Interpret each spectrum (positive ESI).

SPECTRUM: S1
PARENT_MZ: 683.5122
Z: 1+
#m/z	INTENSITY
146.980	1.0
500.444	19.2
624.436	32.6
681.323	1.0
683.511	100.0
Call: Ion C36H73N2NaO6P+, likely [M+Na]+ of C36H73N2O6P; structure open. Retention time: 4.8 min.
Peak assignments: m/z 683.511 C36H73N2NaO6P+ precursor | m/z 624.436 C33H64NNaO6P+

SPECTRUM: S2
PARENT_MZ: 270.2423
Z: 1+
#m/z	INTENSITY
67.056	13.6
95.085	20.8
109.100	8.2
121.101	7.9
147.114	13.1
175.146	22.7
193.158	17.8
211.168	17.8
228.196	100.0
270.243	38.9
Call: The ion is C16H32NO2+. Retention time: 3.1 min.
Peak assignments: m/z 270.243 C16H32NO2+ precursor | m/z 228.196 C13H26NO2+ | m/z 211.168 C13H23O2+ | m/z 193.158 C13H21O+ | m/z 121.101 C9H13+ | m/z 109.100 C8H13+ | m/z 95.085 C7H11+

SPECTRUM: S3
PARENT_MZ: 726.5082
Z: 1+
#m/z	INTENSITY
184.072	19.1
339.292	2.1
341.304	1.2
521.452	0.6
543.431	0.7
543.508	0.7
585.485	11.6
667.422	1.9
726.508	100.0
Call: The ion is C40H73NO8P+. Class: Glycerophospholipids. Retention time: 4.9 min.
Peak assignments: m/z 726.508 C40H73NO8P+ precursor | m/z 585.485 C38H65O4+ | m/z 341.304 C21H41O3+ | m/z 339.292 C24H37N+• | m/z 184.072 C5H15NO4P+

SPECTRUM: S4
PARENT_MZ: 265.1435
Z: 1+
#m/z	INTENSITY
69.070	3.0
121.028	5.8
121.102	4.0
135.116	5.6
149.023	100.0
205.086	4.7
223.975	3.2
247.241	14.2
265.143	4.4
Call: Level 3: related to the [M+H]+ ion of Dibutyl phthalate, CCCCOC(=O)c1ccccc1C(=O)OCCCC, with -CH2 (-14.0157 Da). (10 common, 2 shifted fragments) Likely C15H20O4, observed as [M+H]+. The link is tentative. Retention time: 3.0 min.
Peak assignments: m/z 265.143 C15H21O4+ precursor | m/z 149.023 C8H5O3+ | m/z 135.116 C10H15+ | m/z 121.102 C9H13+ | m/z 121.028 C7H5O2+ | m/z 69.070 C5H9+

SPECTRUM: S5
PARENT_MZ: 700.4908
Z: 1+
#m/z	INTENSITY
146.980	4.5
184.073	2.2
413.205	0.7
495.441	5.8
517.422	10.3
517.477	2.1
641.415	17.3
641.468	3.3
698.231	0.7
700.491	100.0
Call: [M+Na]+ of C36H72NO8P. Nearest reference: PC 28:0; the fit is partial. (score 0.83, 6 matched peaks). Retention time: 5.3 min.
Peak assignments: m/z 700.491 C36H72NNaO8P+ precursor | m/z 641.415 C33H63NaO8P+ | m/z 413.205 C19H35NaO6P+ | m/z 146.980 C2H5NaO4P+

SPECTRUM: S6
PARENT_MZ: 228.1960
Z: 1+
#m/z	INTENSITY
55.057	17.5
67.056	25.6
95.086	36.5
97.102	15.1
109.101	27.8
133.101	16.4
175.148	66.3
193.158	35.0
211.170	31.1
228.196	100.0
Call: The ion is C13H26NO2+. Class: Fatty Acyls. Retention time: 3.3 min.
Peak assignments: m/z 228.196 C13H26NO2+ precursor | m/z 211.170 C13H23O2+ | m/z 193.158 C13H21O+ | m/z 175.148 C13H19+ | m/z 133.101 C10H13+ | m/z 109.101 C8H13+ | m/z 97.102 C7H13+ | m/z 95.086 C7H11+

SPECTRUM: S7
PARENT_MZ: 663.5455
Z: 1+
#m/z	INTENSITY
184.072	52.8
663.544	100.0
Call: [M+H]+ of SM 31:0;O2, C36H75N2O6P (rule-based lipid annotation). Retention time: 5.0 min.
Peak assignments: m/z 663.544 C36H76N2O6P+ precursor | m/z 184.072 C5H15NO4P+

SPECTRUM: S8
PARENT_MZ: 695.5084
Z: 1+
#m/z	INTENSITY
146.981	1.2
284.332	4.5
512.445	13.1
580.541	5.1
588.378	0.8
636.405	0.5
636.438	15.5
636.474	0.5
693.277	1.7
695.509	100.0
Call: [M+Na]+ of SM 32:2;O2, C37H73N2O6P. Retention time: 4.7 min.
Peak assignments: m/z 695.509 C37H73N2NaO6P+ precursor | m/z 636.438 C34H64NNaO6P+ | m/z 284.332 C19H42N+ | m/z 146.981 C2H5NaO4P+

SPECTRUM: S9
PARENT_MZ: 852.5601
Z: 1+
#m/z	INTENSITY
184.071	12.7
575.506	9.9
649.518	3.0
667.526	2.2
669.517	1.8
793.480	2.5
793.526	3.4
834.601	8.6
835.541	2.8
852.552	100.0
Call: Formula only (level 4): ion C43H83NO13P+; adduct uncertain. Retention time: 5.4 min.
Peak assignments: m/z 852.552 C43H83NO13P+ precursor | m/z 793.526 C41H78O12P+ | m/z 793.480 C40H74O13P+ | m/z 667.526 C36H76O8P+ | m/z 184.071 C9H12O4+•

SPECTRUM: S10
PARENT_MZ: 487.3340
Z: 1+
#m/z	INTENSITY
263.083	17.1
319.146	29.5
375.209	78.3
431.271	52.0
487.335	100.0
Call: Ion C30H48O3P+, likely [M+H]+ of C30H47O3P; structure open. Class: Benzene and substituted derivatives. Retention time: 5.0 min.
Peak assignments: m/z 487.335 C30H48O3P+ precursor | m/z 431.271 C26H40O3P+ | m/z 375.209 C22H32O3P+ | m/z 319.146 C18H24O3P+ | m/z 263.083 C14H16O3P+
Chance of each structure for C30H47O3P [M+H]+: CCP(=O)(Oc1ccc(C(C)(C)C)cc1C(C)(C)C)Oc1ccc(C(C)(C)C)cc1C(C)(C)C (in silico): 0.08 | bis(2,4-ditert-butyl-6-methylphenyl) hydrogen phosphite, Cc1cc(C(C)(C)C)cc(C(C)(C)C)c1OP(O)Oc1c(C)cc(C(C)(C)C)cc1C(C)(C)C: 0.06 | bis(2,4-ditert-butylphenyl) ethyl phosphite, CCOP(Oc1ccc(C(C)(C)C)cc1C(C)(C)C)Oc1ccc(C(C)(C)C)cc1C(C)(C)C: 0.04 | bis(2,6-ditert-butyl-4-methylphenyl) hydrogen phosphite, Cc1cc(C(C)(C)C)c(OP(O)Oc2c(C(C)(C)C)cc(C)cc2C(C)(C)C)c(C(C)(C)C)c1: 0.04 | not listed: 0.78

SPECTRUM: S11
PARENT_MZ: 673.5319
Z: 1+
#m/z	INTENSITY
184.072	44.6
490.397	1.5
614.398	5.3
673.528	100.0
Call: [M+H]+ of SM 32:2;O2, C37H73N2O6P (rule-based lipid annotation). Retention time: 4.6 min.
Peak assignments: m/z 673.528 C37H74N2O6P+ precursor | m/z 184.072 C5H15NO4P+

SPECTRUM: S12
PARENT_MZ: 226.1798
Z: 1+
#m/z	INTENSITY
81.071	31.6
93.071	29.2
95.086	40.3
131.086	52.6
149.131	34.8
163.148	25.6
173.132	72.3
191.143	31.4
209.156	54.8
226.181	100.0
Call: The ion is C13H24NO2+. Retention time: 3.1 min.
Peak assignments: m/z 226.181 C13H24NO2+ precursor | m/z 191.143 C13H19O+ | m/z 173.132 C13H17+ | m/z 163.148 C12H19+ | m/z 149.131 C11H17+ | m/z 131.086 C10H11+ | m/z 95.086 C7H11+ | m/z 81.071 C6H9+

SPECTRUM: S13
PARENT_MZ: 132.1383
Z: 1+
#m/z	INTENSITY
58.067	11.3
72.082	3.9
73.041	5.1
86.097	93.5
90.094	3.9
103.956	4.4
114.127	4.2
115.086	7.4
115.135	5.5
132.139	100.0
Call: Ion C7H18NO+, likely [M+H]+ of C7H17NO; structure open. Class: Organonitrogen compounds. Retention time: 3.7 min.
Peak assignments: m/z 132.139 C7H18NO+ precursor | m/z 114.127 C7H16N+ | m/z 86.097 C5H12N+ | m/z 72.082 C4H10N+

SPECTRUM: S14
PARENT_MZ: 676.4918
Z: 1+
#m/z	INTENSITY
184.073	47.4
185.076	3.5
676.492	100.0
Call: Level 3: PC 28:1 | C36H70NO8P | [M+H]+. Retention time: 5.0 min.
Peak assignments: m/z 676.492 C36H71NO8P+ precursor | m/z 184.073 C5H15NO4P+

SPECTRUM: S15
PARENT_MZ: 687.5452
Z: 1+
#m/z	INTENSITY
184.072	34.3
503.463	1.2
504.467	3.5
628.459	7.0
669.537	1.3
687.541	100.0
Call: sphingomyelin; SM 33:2;O2; C38H75N2O6P; [M+H]+. Retention time: 5.1 min.
Peak assignments: m/z 687.541 C38H76N2O6P+ precursor | m/z 184.072 C5H15NO4P+

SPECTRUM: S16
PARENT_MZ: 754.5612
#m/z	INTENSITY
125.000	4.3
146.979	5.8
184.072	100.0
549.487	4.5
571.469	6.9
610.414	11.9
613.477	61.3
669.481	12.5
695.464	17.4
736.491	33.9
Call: Unknown. Retention time: 4.4 min.

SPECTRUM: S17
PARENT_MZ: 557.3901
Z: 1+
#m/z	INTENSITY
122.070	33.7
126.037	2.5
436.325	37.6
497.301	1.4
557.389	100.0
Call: Ion C32H53N4O2S+, likely [M]+ of C32H53N4O2S; structure open. Class: Diazines. Retention time: 3.2 min.
Peak assignments: m/z 557.389 C32H53N4O2S+ precursor | m/z 436.325 C26H46NO2S+ | m/z 126.037 C6H8NS+ | m/z 122.070 C6H8N3+
Chance of each structure for C32H53N4O2S [M]+: CCCCCCCCC=CCCCCCCCCCC(=O)OCCc1sc[n+](Cc2cnc(C)nc2N)c1C (in silico): 0.12 | CCCCCCCCC=CCCCCCCCCCC(=O)Nc1nc(C)ncc1C[n+]1csc(CCO)c1C (in silico): 0.08 | not listed: 0.80

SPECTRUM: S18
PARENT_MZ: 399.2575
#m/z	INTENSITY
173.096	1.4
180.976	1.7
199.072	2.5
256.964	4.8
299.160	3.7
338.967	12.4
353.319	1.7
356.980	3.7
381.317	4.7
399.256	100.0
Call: No confident match or formula. Retention time: 3.5 min.

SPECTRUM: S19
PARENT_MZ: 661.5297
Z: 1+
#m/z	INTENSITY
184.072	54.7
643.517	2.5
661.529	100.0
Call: [M+H]+ of SM 31:1;O2, C36H73N2O6P (rule-based lipid annotation). Retention time: 4.8 min.
Peak assignments: m/z 661.529 C36H74N2O6P+ precursor | m/z 643.517 C36H72N2O5P+ | m/z 184.072 C5H15NO4P+

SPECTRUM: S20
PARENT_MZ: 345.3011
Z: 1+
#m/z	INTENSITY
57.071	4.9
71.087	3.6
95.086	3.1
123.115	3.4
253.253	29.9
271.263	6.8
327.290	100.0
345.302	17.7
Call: The ion is C20H41O4+. Class: Glycerolipids. Retention time: 3.1 min.
Peak assignments: m/z 345.302 C20H41O4+ precursor | m/z 327.290 C20H39O3+ | m/z 271.263 C17H35O2+ | m/z 253.253 C17H33O+

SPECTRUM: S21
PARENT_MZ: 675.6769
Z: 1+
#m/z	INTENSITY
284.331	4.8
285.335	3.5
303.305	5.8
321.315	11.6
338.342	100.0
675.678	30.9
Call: The ion is C44H87N2O2+. Class: Fatty Acyls. Retention time: 4.5 min.
Peak assignments: m/z 675.678 C44H87N2O2+ precursor | m/z 338.342 C22H44NO+ | m/z 321.315 C22H41O+ | m/z 303.305 C22H39+ | m/z 284.331 C19H42N+

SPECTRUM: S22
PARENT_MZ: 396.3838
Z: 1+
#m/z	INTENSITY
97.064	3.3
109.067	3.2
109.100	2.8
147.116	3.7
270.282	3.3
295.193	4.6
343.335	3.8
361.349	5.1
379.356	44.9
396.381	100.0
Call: The ion is C25H50NO2+. Retention time: 4.8 min.
Peak assignments: m/z 396.381 C25H50NO2+ precursor | m/z 379.356 C25H47O2+ | m/z 343.335 C25H43+ | m/z 147.116 C11H15+ | m/z 109.100 C8H13+ | m/z 97.064 C6H9O+

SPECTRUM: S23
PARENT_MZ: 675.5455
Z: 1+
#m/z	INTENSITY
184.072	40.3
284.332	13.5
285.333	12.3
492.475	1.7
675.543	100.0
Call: Fragments are those of a sphingomyelin. Mass fits SM 32:1;O2, C37H75N2O6P, as [M+H]+. Retention time: 5.0 min.
Peak assignments: m/z 675.543 C37H76N2O6P+ precursor | m/z 492.475 C32H62NO2+ | m/z 284.332 C19H42N+ | m/z 184.072 C5H15NO4P+

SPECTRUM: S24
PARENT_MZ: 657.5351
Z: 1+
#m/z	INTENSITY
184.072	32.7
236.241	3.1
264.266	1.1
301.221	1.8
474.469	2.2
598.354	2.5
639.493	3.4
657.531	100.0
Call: Ion C37H74N2O5P+, likely [M+H-H2O]+ of C37H75N2O6P; structure open. Class: Sphingolipids. Retention time: 5.2 min.
Peak assignments: m/z 657.531 C37H74N2O5P+ precursor | m/z 639.493 C37H70NO5P+• | m/z 474.469 C32H60NO+ | m/z 184.072 C5H15NO4P+

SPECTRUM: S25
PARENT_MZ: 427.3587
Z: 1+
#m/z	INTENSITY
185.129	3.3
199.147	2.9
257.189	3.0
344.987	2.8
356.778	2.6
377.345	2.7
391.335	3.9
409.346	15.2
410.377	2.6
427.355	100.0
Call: The ion is C29H47O2+. Retention time: 4.3 min.
Peak assignments: m/z 427.355 C29H47O2+ precursor | m/z 409.346 C29H45O+ | m/z 391.335 C29H43+ | m/z 257.189 C18H25O+ | m/z 199.147 C15H19+
Chance of each structure for C29H46O2 [M+H]+: CC(C)=CCCC(C)C1CCC2C3CC=C4C(C)(C)C(=O)CCC4(C)C3CC(O)C12C: 0.15 | CC(C)=CCCC(C)C1CCC2C3CC=C4C(C)(C)C(O)CCC4(C)C3CC(=O)C12C: 0.15 | CC(C)=CCCC(C)C1CCC2C3CC=C4C(C)(C)C(O)CCC4(C)C3C(=O)CC12C: 0.06 | not listed: 0.64

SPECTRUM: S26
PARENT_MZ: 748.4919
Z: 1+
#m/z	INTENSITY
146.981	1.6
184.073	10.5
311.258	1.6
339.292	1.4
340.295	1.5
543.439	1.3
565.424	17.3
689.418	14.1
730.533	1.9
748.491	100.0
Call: Ion C40H72NNaO8P+, likely [M+Na]+ of C40H72NO8P; structure open. Retention time: 5.0 min.
Peak assignments: m/z 748.491 C40H72NNaO8P+ precursor | m/z 689.418 C37H63NaO8P+ | m/z 340.295 C22H39NNa+ | m/z 311.258 C19H35O3+ | m/z 146.981 C2H5NaO4P+

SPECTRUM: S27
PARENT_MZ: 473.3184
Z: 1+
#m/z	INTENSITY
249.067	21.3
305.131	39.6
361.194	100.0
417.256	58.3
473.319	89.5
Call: Ion C29H46O3P+, likely [M+H]+ of C29H45O3P; structure open. Class: Benzene and substituted derivatives. Retention time: 4.6 min.
Peak assignments: m/z 473.319 C29H46O3P+ precursor | m/z 417.256 C25H38O3P+ | m/z 361.194 C21H30O3P+ | m/z 305.131 C17H22O3P+ | m/z 249.067 C13H14O3P+
Chance of each structure for C29H45O3P [M+H]+: CC(C)(C)c1ccc(OP(C)(=O)Oc2ccc(C(C)(C)C)cc2C(C)(C)C)c(C(C)(C)C)c1: 0.25 | bis(2,4-ditert-butylphenyl) methyl phosphite, COP(Oc1ccc(C(C)(C)C)cc1C(C)(C)C)Oc1ccc(C(C)(C)C)cc1C(C)(C)C: 0.14 | Cc1cc(C(C)(C)C)c(OP(O)Oc2ccc(C(C)(C)C)cc2C(C)(C)C)c(C(C)(C)C)c1: 0.11 | not listed: 0.50

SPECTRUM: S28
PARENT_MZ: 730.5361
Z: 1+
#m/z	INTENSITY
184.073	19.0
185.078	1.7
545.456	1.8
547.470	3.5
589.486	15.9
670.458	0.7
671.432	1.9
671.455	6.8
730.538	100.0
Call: phosphatidylcholine; PC 32:2; C40H76NO8P; [M+H]+. Retention time: 4.9 min.
Peak assignments: m/z 730.538 C40H77NO8P+ precursor | m/z 547.470 C35H63O4+ | m/z 545.456 C35H61O4+ | m/z 184.073 C5H15NO4P+

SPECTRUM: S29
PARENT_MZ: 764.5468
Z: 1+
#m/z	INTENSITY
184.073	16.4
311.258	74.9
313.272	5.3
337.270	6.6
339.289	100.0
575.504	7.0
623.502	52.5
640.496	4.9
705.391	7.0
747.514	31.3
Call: Best ion formula, uncertain: C40H79NO10P+. Retention time: 5.1 min.
Peak assignments: m/z 747.514 C40H76O10P+ | m/z 623.502 C34H72O7P+ | m/z 575.504 C37H67O4+ | m/z 339.289 C21H39O3+ | m/z 313.272 C19H37O3+ | m/z 311.258 C19H35O3+ | m/z 184.073 C5H15NO4P+

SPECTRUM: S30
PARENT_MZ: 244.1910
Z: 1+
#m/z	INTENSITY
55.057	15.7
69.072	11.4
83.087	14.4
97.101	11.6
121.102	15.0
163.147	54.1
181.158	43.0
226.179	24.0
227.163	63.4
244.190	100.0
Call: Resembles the [M+H]+ spectrum of Brassylic acid (O=C(O)CCCCCCCCCCCC(=O)O, m/z 245.1747); the precursor differs by +HN -O. 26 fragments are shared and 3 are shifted. Formula C13H25NO3, [M+H]+. The scaffold is a hypothesis. Retention time: 3.3 min.
Peak assignments: m/z 244.190 C13H26NO3+ precursor | m/z 227.163 C13H23O3+ | m/z 226.179 C13H24NO2+ | m/z 181.158 C12H21O+ | m/z 163.147 C12H19+ | m/z 121.102 C9H13+ | m/z 97.101 C7H13+

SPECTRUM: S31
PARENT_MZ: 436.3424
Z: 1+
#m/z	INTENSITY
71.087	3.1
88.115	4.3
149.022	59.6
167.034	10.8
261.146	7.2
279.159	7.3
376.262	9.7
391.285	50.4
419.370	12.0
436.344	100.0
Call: Ion C26H46NO4+, likely [M+NH4]+ of C26H42O4; structure open. Class: Benzene and substituted derivatives. Retention time: 3.5 min.
Peak assignments: m/z 436.344 C26H46NO4+ precursor | m/z 391.285 C24H39O4+ | m/z 376.262 C23H36O4+• | m/z 279.159 C16H23O4+ | m/z 167.034 C8H7O4+ | m/z 149.022 C8H5O3+

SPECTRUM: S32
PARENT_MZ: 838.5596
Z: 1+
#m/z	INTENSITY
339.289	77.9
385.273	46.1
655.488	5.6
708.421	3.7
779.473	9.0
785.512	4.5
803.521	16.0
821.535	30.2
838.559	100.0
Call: Best ion formula, uncertain: C46H81NO10P+. Retention time: 5.1 min.
Peak assignments: m/z 838.559 C46H81NO10P+ precursor | m/z 821.535 C46H78O10P+ | m/z 803.521 C46H76O9P+ | m/z 785.512 C46H74O8P+ | m/z 708.421 C38H63NO9P+ | m/z 339.289 C21H39O3+

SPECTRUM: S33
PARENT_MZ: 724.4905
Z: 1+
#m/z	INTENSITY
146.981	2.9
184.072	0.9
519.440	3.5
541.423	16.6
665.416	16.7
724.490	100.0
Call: Ion C38H72NNaO8P+, likely [M+Na]+ of C38H72NO8P; structure open. Class: Glycerophospholipids. Retention time: 5.1 min.
Peak assignments: m/z 724.490 C38H72NNaO8P+ precursor | m/z 665.416 C35H63NaO8P+ | m/z 146.981 C2H5NaO4P+

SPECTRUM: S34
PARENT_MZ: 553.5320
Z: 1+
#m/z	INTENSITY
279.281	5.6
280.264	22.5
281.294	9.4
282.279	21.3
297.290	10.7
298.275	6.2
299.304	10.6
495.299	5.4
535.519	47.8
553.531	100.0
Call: Ion C34H69N2O3+, likely [M+H]+ of C34H68N2O3; structure open. Retention time: 4.7 min.
Peak assignments: m/z 553.531 C34H69N2O3+ precursor | m/z 535.519 C34H67N2O2+ | m/z 299.304 C18H39N2O+ | m/z 298.275 C18H36NO2+ | m/z 297.290 C18H37N2O+ | m/z 282.279 C18H36NO+ | m/z 281.294 C18H37N2+ | m/z 280.264 C18H34NO+ | m/z 279.281 C18H35N2+
Chance of each structure for C34H68N2O3 [M+H]+: CCCCCCCCCCCCCCCC(=O)NCCNC(=O)CCCCCCCCCCCCCCCO (in silico): 0.13 | CCCCCCCCCCCCCCCC(=O)NCCNC(=O)CC(O)CCCCCCCCCCCCC (in silico): 0.04 | not listed: 0.83

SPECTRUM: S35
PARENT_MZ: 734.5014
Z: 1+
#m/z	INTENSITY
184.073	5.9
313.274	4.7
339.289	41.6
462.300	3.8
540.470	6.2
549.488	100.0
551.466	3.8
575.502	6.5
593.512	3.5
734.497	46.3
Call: PS 32:1, C38H72NO10P, [M+H]+; phosphatidylserine by its class-specific fragments. Retention time: 5.4 min.
Peak assignments: m/z 734.497 C38H73NO10P+ precursor | m/z 575.502 C37H67O4+ | m/z 549.488 C35H65O4+ | m/z 339.289 C21H39O3+ | m/z 313.274 C19H37O3+

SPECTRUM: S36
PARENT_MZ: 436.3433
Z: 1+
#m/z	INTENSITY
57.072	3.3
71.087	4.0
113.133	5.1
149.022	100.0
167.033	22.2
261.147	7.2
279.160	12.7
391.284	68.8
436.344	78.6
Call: Ion C26H46NO4+, likely [M+NH4]+ of C26H42O4; structure open. Class: Benzene and substituted derivatives. Retention time: 4.1 min.
Peak assignments: m/z 436.344 C26H46NO4+ precursor | m/z 391.284 C24H39O4+ | m/z 279.160 C16H23O4+ | m/z 167.033 C8H7O4+ | m/z 149.022 C8H5O3+ | m/z 113.133 C8H17+

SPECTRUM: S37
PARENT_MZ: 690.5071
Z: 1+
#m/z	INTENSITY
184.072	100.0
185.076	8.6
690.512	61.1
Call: PC 29:1, C37H72NO8P, [M+H]+; phosphatidylcholine by its class-specific fragments. Retention time: 5.4 min.
Peak assignments: m/z 690.512 C37H73NO8P+ precursor | m/z 184.072 C5H15NO4P+

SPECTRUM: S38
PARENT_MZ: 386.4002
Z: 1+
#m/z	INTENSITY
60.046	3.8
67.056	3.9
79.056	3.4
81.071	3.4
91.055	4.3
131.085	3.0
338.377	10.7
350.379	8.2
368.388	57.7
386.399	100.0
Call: Ion C24H52NO2+, likely [M+H]+ of C24H51NO2; structure open. Retention time: 5.0 min.
Peak assignments: m/z 386.399 C24H52NO2+ precursor | m/z 368.388 C24H50NO+ | m/z 350.379 C24H48N+ | m/z 338.377 C23H48N+

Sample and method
Organism: Homo sapiens
Medium: delipidated serum DMEM
Time: 24 h
Dose: 200 uM
Material: cells
Genotype: empty vector
Treatment: oleic acid
Method: QTOF positive mode
Strain: Huh7 Lok cell line
Project: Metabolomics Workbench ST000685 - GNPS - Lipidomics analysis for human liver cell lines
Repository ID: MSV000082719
